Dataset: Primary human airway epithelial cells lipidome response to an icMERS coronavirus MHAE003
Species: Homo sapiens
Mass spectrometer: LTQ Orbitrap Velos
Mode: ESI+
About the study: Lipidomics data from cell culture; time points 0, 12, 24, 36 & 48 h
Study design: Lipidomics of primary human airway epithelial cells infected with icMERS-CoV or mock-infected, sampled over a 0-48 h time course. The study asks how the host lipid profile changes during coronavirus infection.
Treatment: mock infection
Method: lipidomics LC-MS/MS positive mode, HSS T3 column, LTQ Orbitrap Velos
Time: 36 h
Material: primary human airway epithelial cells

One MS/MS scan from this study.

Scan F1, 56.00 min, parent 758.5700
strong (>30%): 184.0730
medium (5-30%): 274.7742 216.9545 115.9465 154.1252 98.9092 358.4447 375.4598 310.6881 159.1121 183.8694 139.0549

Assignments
F1 (758.5700): Fragments are those of a phosphatidylcholine. Mass fits PC 34:2, C42H80NO8P, as [M+H]+.
Fragment ions: 139.0549 C11H7+ | 184.0730 C5H15NO4P+
